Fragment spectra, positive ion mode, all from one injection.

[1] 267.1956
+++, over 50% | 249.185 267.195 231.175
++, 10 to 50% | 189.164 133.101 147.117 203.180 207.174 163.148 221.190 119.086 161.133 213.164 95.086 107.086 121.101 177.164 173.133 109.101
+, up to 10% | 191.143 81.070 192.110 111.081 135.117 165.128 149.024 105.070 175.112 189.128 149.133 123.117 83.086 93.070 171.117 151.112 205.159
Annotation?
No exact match. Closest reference: 12,15-dihydroxy-7-methyl-8-oxabicyclo[11.3.0]hexadeca-2,10-dien-9-one, CC1CCCC=CC2CC(O)CC2C(O)C=CC(=O)O1 ([M+H-H2O]+ 263.1642), shifted by +4.0313 (+H4). Ion formula C16H27O3+. Probably four more hydrogens; the site is not known. The link is tentative. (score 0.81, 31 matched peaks). Eluted at 8.4 min.
Peaks: m/z 81.070 C6H9+; m/z 83.086 C6H11+; m/z 93.070 C7H9+; m/z 95.086 C7H11+; m/z 105.070 C8H9+; m/z 107.086 C8H11+; m/z 109.101 C8H13+; m/z 111.081 C7H11O+; m/z 119.086 C9H11+; m/z 121.101 C9H13+; m/z 123.117 C9H15+; m/z 133.101 C10H13+; m/z 135.117 C10H15+; m/z 147.117 C11H15+; m/z 149.133 C11H17+; m/z 151.112 C10H15O+; m/z 161.133 C12H17+; m/z 163.148 C12H19+; m/z 171.117 C13H15+ (C3H12O3 lost); m/z 173.133 C13H17+ (C3H10O3 lost); m/z 177.164 C13H21+ (C3H6O3 lost); m/z 189.164 C14H21+ (C2H6O3 lost); m/z 203.180 C15H23+ (CH2O2 + H2O lost); m/z 207.174 C14H23O+ (C2H4O2 lost); m/z 213.164 C16H21+ (3 H2O lost); m/z 221.190 C15H25O+ (CH2O2 lost); m/z 231.175 C16H23O+ (2 H2O lost); m/z 249.185 C16H25O2+ (H2O lost); m/z 267.195 C16H27O3+ (precursor)

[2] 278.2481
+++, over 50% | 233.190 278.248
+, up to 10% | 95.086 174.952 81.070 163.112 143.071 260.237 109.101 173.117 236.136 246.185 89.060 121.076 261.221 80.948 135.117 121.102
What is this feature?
Composition C18H32NO+; not identified further. Eluted at 8.2 min.
Peaks: m/z 81.070 C6H9+; m/z 95.086 C7H11+; m/z 233.190 C16H25O+ (C2H7N lost); m/z 278.248 C18H32NO+ (precursor)

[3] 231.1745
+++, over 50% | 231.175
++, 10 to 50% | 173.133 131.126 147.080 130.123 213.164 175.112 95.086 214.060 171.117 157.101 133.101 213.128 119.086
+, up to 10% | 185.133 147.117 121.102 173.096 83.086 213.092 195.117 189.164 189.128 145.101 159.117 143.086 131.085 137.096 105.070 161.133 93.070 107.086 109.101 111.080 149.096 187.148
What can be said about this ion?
Composition C16H23O+; not identified further. Eluted at 8.3 min.
Peaks: m/z 83.086 C6H11+; m/z 93.070 C7H9+; m/z 95.086 C7H11+; m/z 105.070 C8H9+; m/z 107.086 C8H11+; m/z 109.101 C8H13+; m/z 111.080 C7H11O+; m/z 119.086 C9H11+; m/z 121.102 C9H13+; m/z 131.085 C10H11+; m/z 133.101 C10H13+ (C6H10O lost); m/z 137.096 C9H13O+ (C7H10 lost); m/z 143.086 C11H11+ (C5H12O lost); m/z 145.101 C11H13+ (C5H10O lost); m/z 147.080 C10H11O+ (C6H12 lost); m/z 147.117 C11H15+ (C5H8O lost); m/z 149.096 C10H13O+ (C6H10 lost); m/z 157.101 C12H13+ (C4H10O lost); m/z 159.117 C12H15+ (C4H8O lost); m/z 161.133 C12H17+ (C4H6O lost); m/z 171.117 C13H15+ (C3H8O lost); m/z 173.096 C12H13O+ (C4H10 lost); m/z 173.133 C13H17+ (C3H6O lost); m/z 175.112 C12H15O+ (C4H8 lost); m/z 185.133 C14H17+ (C2H6O lost); m/z 187.148 C14H19+ (C2H4O lost); m/z 189.128 C13H17O+ (C3H6 lost); m/z 189.164 C14H21+ (C2H2O lost); m/z 213.164 C16H21+ (H2O lost); m/z 231.175 C16H23O+ (precursor)

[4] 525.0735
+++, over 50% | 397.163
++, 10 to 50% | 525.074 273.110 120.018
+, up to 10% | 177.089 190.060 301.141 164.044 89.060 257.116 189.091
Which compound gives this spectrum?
No annotation. Eluted at 8.0 min.

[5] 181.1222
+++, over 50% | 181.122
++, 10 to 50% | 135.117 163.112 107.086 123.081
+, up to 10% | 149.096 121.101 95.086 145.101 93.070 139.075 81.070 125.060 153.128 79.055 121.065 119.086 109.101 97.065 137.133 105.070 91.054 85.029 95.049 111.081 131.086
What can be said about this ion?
Composition C11H17O2+; not identified further. Class: Benzofurans. Eluted at 8.0 min.
Peaks: m/z 79.055 C6H7+; m/z 81.070 C6H9+; m/z 93.070 C7H9+ (C4H8O2 lost); m/z 95.086 C7H11+ (C4H6O2 lost); m/z 107.086 C8H11+ (C3H6O2 lost); m/z 109.101 C8H13+ (C3H4O2 lost); m/z 119.086 C9H11+ (C2H6O2 lost); m/z 121.065 C8H9O+ (C3H8O lost); m/z 121.101 C9H13+ (C2H4O2 lost); m/z 123.081 C8H11O+ (C3H6O lost); m/z 125.060 C7H9O2+ (C4H8 lost); m/z 135.117 C10H15+ (CH2O2 lost); m/z 139.075 C8H11O2+ (C3H6 lost); m/z 145.101 C11H13+ (2 H2O lost); m/z 149.096 C10H13O+ (CH4O lost); m/z 153.128 C10H17O+ (CO lost); m/z 163.112 C11H15O+ (H2O lost); m/z 181.122 C11H17O2+ (precursor)

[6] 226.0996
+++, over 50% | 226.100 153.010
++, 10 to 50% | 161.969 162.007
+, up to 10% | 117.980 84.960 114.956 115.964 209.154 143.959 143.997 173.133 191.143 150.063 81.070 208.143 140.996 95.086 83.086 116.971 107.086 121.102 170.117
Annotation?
Composition C12H17ClNO+; not identified further. Eluted at 8.3 min.
Peaks: m/z 153.010 C8H6ClO+ (C4H11N lost); m/z 226.100 C12H17ClNO+ (precursor)

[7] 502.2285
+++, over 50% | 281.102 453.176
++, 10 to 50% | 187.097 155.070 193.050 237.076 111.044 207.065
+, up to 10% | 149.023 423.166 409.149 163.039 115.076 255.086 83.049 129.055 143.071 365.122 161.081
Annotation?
C23H36NO11+; most likely C23H32O11 as [M+NH4]+. No structure assigned. Class: Carboxylic acids and derivatives. Eluted at 8.1 min.
Peaks: m/z 83.049 C5H7O+; m/z 111.044 C6H7O2+; m/z 115.076 C6H11O2+; m/z 129.055 C6H9O3+; m/z 149.023 C8H5O3+; m/z 155.070 C8H11O3+; m/z 163.039 C9H7O3+; m/z 187.097 C9H15O4+; m/z 193.050 C10H9O4+; m/z 207.065 C11H11O4+; m/z 237.076 C12H13O5+; m/z 255.086 C12H15O6+; m/z 281.102 C14H17O6+; m/z 409.149 C20H25O9+ (C3H11NO2 lost); m/z 423.166 C21H27O9+ (C2H9NO2 lost); m/z 453.176 C22H29O10+ (CH7NO lost)

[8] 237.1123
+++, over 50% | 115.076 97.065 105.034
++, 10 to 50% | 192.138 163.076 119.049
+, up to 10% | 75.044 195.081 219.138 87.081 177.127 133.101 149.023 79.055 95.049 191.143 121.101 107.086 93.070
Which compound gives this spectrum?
C13H17O4+; most likely C13H16O4 as [M+H]+. No structure assigned. Eluted at 8.2 min.
Peaks: m/z 75.044 C3H7O2+; m/z 87.081 C5H11O+; m/z 97.065 C6H9O+; m/z 105.034 C7H5O+; m/z 115.076 C6H11O2+; m/z 119.049 C8H7O+; m/z 163.076 C10H11O2+ (C3H6O2 lost)

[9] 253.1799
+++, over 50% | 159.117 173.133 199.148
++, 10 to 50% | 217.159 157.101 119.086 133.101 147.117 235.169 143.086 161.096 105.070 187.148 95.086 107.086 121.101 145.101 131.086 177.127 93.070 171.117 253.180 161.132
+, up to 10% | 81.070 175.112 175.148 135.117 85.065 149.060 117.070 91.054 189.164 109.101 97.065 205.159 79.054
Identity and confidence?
Composition C15H25O3+; not identified further. Eluted at 8.1 min.
Peaks: m/z 79.054 C6H7+; m/z 81.070 C6H9+; m/z 85.065 C5H9O+; m/z 91.054 C7H7+; m/z 93.070 C7H9+; m/z 95.086 C7H11+; m/z 97.065 C6H9O+; m/z 105.070 C8H9+; m/z 107.086 C8H11+; m/z 109.101 C8H13+; m/z 117.070 C9H9+; m/z 119.086 C9H11+; m/z 121.101 C9H13+; m/z 131.086 C10H11+; m/z 133.101 C10H13+; m/z 135.117 C10H15+; m/z 147.117 C11H15+; m/z 157.101 C12H13+ (C3H12O3 lost); m/z 159.117 C12H15+ (C3H10O3 lost); m/z 161.132 C12H17+ (C3H8O3 lost); m/z 171.117 C13H15+ (C2H10O3 lost); m/z 173.133 C13H17+ (C2H8O3 lost); m/z 175.112 C12H15O+ (C3H10O2 lost); m/z 175.148 C13H19+ (C2H6O3 lost); m/z 177.127 C12H17O+ (C3H8O2 lost); m/z 187.148 C14H19+ (CH6O3 lost); m/z 189.164 C14H21+ (CH2O2 + H2O lost); m/z 199.148 C15H19+ (3 H2O lost); m/z 205.159 C14H21O+ (CH4O2 lost); m/z 217.159 C15H21O+ (2 H2O lost); m/z 235.169 C15H23O2+ (H2O lost); m/z 253.180 C15H25O3+ (precursor)

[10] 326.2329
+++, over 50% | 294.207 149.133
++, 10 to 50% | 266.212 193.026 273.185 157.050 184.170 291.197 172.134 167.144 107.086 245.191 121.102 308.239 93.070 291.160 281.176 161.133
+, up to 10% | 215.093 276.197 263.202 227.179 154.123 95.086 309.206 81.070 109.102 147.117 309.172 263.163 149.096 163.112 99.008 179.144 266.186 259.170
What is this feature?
Composition C18H32NO4+; not identified further. Eluted at 8.2 min.
Peaks: m/z 81.070 C6H9+; m/z 93.070 C7H9+; m/z 95.086 C7H11+; m/z 99.008 C4H3O3+; m/z 107.086 C8H11+; m/z 109.102 C8H13+; m/z 121.102 C9H13+; m/z 147.117 C11H15+; m/z 149.096 C10H13O+; m/z 149.133 C11H17+; m/z 154.123 C9H16NO+; m/z 157.050 C7H9O4+; m/z 161.133 C12H17+; m/z 163.112 C11H15O+; m/z 167.144 C11H19O+; m/z 172.134 C9H18NO2+; m/z 179.144 C12H19O+; m/z 184.170 C11H22NO+; m/z 227.179 C17H23+ (CH9NO4 lost); m/z 245.191 C17H25O+ (CH7NO3 lost); m/z 259.170 C17H23O2+ (CH9NO2 lost); m/z 266.212 C16H28NO2+ (C2H4O2 lost); m/z 273.185 C18H25O2+ (2 H2O + NH3 lost); m/z 276.197 C17H26NO2+ (CH6O2 lost); m/z 281.176 C16H25O4+ (C2H7N lost); m/z 294.207 C17H28NO3+ (CH4O lost); m/z 309.206 C18H29O4+ (NH3 lost)

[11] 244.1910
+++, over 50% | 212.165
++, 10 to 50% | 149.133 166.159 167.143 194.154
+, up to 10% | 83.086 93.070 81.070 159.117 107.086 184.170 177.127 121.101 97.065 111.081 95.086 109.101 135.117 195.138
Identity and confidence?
C13H26NO3+; most likely C13H25NO3 as [M+H]+. No structure assigned. Class: Fatty Acyls. Eluted at 8.4 min.
Peaks: m/z 81.070 C6H9+; m/z 83.086 C6H11+; m/z 93.070 C7H9+; m/z 107.086 C8H11+; m/z 121.101 C9H13+; m/z 149.133 C11H17+ (C2H9NO3 lost); m/z 159.117 C12H15+ (CH11NO3 lost); m/z 166.159 C11H20N+ (C2H6O3 lost); m/z 167.143 C11H19O+ (C2H7NO2 lost); m/z 177.127 C12H17O+ (CH9NO2 lost); m/z 184.170 C11H22NO+ (C2H4O2 lost); m/z 194.154 C12H20NO+ (CH6O2 lost); m/z 212.165 C12H22NO2+ (CH4O lost)

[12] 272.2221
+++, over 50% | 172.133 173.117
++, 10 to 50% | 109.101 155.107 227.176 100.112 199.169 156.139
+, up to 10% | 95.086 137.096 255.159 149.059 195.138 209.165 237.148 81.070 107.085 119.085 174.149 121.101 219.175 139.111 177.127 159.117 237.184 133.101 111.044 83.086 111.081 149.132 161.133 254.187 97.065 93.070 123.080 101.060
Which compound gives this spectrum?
Composition C15H30NO3+; not identified further. Eluted at 8.1 min.
Peaks: m/z 81.070 C6H9+; m/z 83.086 C6H11+; m/z 95.086 C7H11+; m/z 107.085 C8H11+; m/z 109.101 C8H13+; m/z 111.044 C6H7O2+; m/z 119.085 C9H11+; m/z 121.101 C9H13+; m/z 133.101 C10H13+; m/z 137.096 C9H13O+; m/z 139.111 C9H15O+; m/z 155.107 C9H15O2+; m/z 156.139 C9H18NO+; m/z 159.117 C12H15+; m/z 172.133 C9H18NO2+; m/z 173.117 C9H17O3+ (C6H13N lost); m/z 174.149 C9H20NO2+ (C6H10O lost); m/z 177.127 C12H17O+ (C3H13NO2 lost); m/z 195.138 C12H19O2+ (C3H11NO lost); m/z 199.169 C12H23O2+ (C3H7NO lost); m/z 219.175 C15H23O+ (2 H2O + NH3 lost); m/z 237.184 C15H25O2+ (H2O + NH3 lost)

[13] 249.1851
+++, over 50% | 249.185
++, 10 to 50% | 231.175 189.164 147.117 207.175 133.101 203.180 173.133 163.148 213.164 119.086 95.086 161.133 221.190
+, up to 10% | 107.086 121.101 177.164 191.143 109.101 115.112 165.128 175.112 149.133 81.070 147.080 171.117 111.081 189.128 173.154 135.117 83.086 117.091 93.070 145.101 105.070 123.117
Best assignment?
Composition C16H25O2+; not identified further. Class: Prenol lipids. Eluted at 8.3 min.
Peaks: m/z 81.070 C6H9+; m/z 83.086 C6H11+; m/z 93.070 C7H9+; m/z 95.086 C7H11+; m/z 105.070 C8H9+; m/z 107.086 C8H11+; m/z 109.101 C8H13+; m/z 111.081 C7H11O+; m/z 115.112 C7H15O+; m/z 117.091 C6H13O2+; m/z 119.086 C9H11+; m/z 121.101 C9H13+; m/z 123.117 C9H15+; m/z 133.101 C10H13+; m/z 135.117 C10H15+; m/z 145.101 C11H13+; m/z 147.080 C10H11O+; m/z 147.117 C11H15+; m/z 149.133 C11H17+; m/z 161.133 C12H17+ (C4H8O2 lost); m/z 163.148 C12H19+ (C4H6O2 lost); m/z 165.128 C11H17O+ (C5H8O lost); m/z 171.117 C13H15+ (C3H10O2 lost); m/z 173.133 C13H17+ (C3H8O2 lost); m/z 173.154 C10H21O2+ (C6H4 lost); m/z 175.112 C12H15O+ (C4H10O lost); m/z 177.164 C13H21+ (C3H4O2 lost); m/z 189.128 C13H17O+ (C3H8O lost); m/z 189.164 C14H21+ (C2H4O2 lost); m/z 191.143 C13H19O+ (C3H6O lost); m/z 203.180 C15H23+ (CH2O2 lost); m/z 207.175 C14H23O+ (C2H2O lost); m/z 213.164 C16H21+ (2 H2O lost); m/z 221.190 C15H25O+ (CO lost); m/z 231.175 C16H23O+ (H2O lost); m/z 249.185 C16H25O2+ (precursor)

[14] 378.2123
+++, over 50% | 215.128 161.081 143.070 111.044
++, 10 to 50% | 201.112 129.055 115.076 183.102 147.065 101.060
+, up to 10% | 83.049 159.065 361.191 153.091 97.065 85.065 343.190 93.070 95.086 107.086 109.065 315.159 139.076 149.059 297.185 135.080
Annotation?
C17H32NO8+; most likely C17H28O8 as [M+NH4]+. No structure assigned. Class: Carboxylic acids and derivatives. Eluted at 8.1 min.
Ranked candidates for C17H28O8 [M+NH4]+: COC(=O)CCCCC(=O)OCCCCOC(=O)CCCCC(=O)O (in silico): 0.07; O=C(O)CCCCCC(=O)OCCCCOC(=O)CCCCC(=O)O (in silico): 0.04; not listed: 0.89
Peaks: m/z 83.049 C5H7O+; m/z 97.065 C6H9O+; m/z 101.060 C5H9O2+; m/z 111.044 C6H7O2+; m/z 115.076 C6H11O2+; m/z 129.055 C6H9O3+; m/z 143.070 C7H11O3+; m/z 147.065 C6H11O4+; m/z 153.091 C9H13O2+; m/z 159.065 C7H11O4+; m/z 161.081 C7H13O4+; m/z 183.102 C10H15O3+; m/z 201.112 C10H17O4+; m/z 215.128 C11H19O4+

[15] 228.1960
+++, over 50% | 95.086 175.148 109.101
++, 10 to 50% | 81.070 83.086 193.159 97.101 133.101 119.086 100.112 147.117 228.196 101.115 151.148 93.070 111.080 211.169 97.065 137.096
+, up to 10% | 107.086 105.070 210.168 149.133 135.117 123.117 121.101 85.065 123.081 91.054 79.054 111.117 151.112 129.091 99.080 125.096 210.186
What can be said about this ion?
Composition C13H26NO2+; not identified further. Class: Fatty Acyls. Eluted at 8.3 min.
Peaks: m/z 79.054 C6H7+; m/z 81.070 C6H9+; m/z 83.086 C6H11+; m/z 85.065 C5H9O+; m/z 91.054 C7H7+; m/z 93.070 C7H9+; m/z 95.086 C7H11+; m/z 97.065 C6H9O+; m/z 97.101 C7H13+; m/z 100.112 C6H14N+; m/z 105.070 C8H9+; m/z 107.086 C8H11+; m/z 109.101 C8H13+; m/z 111.080 C7H11O+; m/z 111.117 C8H15+; m/z 119.086 C9H11+; m/z 121.101 C9H13+; m/z 123.081 C8H11O+; m/z 123.117 C9H15+; m/z 133.101 C10H13+ (C3H13NO2 lost); m/z 135.117 C10H15+ (C3H11NO2 lost); m/z 147.117 C11H15+ (C2H11NO2 lost); m/z 149.133 C11H17+ (C2H9NO2 lost); m/z 151.112 C10H15O+ (C3H11NO lost); m/z 151.148 C11H19+ (C2H7NO2 lost); m/z 175.148 C13H19+ (2 H2O + NH3 lost); m/z 193.159 C13H21O+ (H2O + NH3 lost); m/z 211.169 C13H23O2+ (NH3 lost); m/z 228.196 C13H26NO2+ (precursor)

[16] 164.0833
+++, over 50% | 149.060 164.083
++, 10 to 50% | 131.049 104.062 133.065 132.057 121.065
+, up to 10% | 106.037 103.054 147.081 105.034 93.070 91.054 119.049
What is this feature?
Level 4: C10H12O2+. Eluted at 8.2 min.
Peaks: m/z 93.070 C7H9+ (C3H3O2 lost); m/z 103.054 C8H7+ (C2H5O2 lost); m/z 104.062 C8H8+•; m/z 105.034 C7H5O+ (C3H7O lost); m/z 121.065 C8H9O+ (C2H3O lost); m/z 131.049 C9H7O+ (CH5O lost); m/z 132.057 C9H8O+•; m/z 133.065 C9H9O+ (CH3O lost); m/z 147.081 C10H11O+ (HO lost); m/z 149.060 C9H9O2+ (CH3 lost); m/z 164.083 C10H12O2+ (precursor)

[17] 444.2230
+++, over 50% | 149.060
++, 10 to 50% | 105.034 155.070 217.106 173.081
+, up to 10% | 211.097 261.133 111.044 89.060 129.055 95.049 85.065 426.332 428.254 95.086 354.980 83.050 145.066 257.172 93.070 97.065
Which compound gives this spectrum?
C21H34NO9+; most likely C21H30O9 as [M+NH4]+. No structure assigned. Eluted at 8.1 min.
Ranked candidates for C21H30O9 [M+NH4]+: O=C(CCCCC(=O)OCCOCCOC(=O)c1ccccc1)OCCOCCO (in silico): 0.13; O=C(O)CCCCC(=O)OCCOCCOCCOCCOC(=O)c1ccccc1: 0.08; not listed: 0.79
Peaks: m/z 89.060 C4H9O2+; m/z 105.034 C7H5O+; m/z 111.044 C6H7O2+; m/z 149.060 C9H9O2+; m/z 155.070 C8H11O3+; m/z 173.081 C8H13O4+; m/z 211.097 C11H15O4+; m/z 261.133 C12H21O6+

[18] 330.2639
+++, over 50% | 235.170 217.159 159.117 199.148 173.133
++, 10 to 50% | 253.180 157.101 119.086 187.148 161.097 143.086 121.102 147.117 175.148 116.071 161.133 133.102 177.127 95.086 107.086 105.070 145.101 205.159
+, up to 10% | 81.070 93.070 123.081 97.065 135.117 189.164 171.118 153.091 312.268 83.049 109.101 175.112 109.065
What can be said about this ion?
Composition C18H36NO4+; not identified further. Eluted at 8.1 min.
Peaks: m/z 81.070 C6H9+; m/z 83.049 C5H7O+; m/z 93.070 C7H9+; m/z 95.086 C7H11+; m/z 97.065 C6H9O+; m/z 105.070 C8H9+; m/z 107.086 C8H11+; m/z 109.065 C7H9O+; m/z 109.101 C8H13+; m/z 119.086 C9H11+; m/z 121.102 C9H13+; m/z 123.081 C8H11O+; m/z 133.102 C10H13+; m/z 135.117 C10H15+; m/z 143.086 C11H11+; m/z 145.101 C11H13+; m/z 147.117 C11H15+; m/z 153.091 C9H13O2+; m/z 157.101 C12H13+; m/z 159.117 C12H15+; m/z 161.097 C11H13O+; m/z 161.133 C12H17+; m/z 171.118 C13H15+; m/z 173.133 C13H17+; m/z 175.112 C12H15O+; m/z 175.148 C13H19+; m/z 177.127 C12H17O+; m/z 199.148 C15H19+; m/z 217.159 C15H21O+; m/z 235.170 C15H23O2+ (C3H13NO2 lost); m/z 253.180 C15H25O3+ (C3H11NO lost)

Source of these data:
Source given for the study: environmental samples
Acquired on: Q Exactive
Material: reef water dissolved organic matter
Setting: coral reef
Study: Moorea2021 Diel PearlJam Recharge
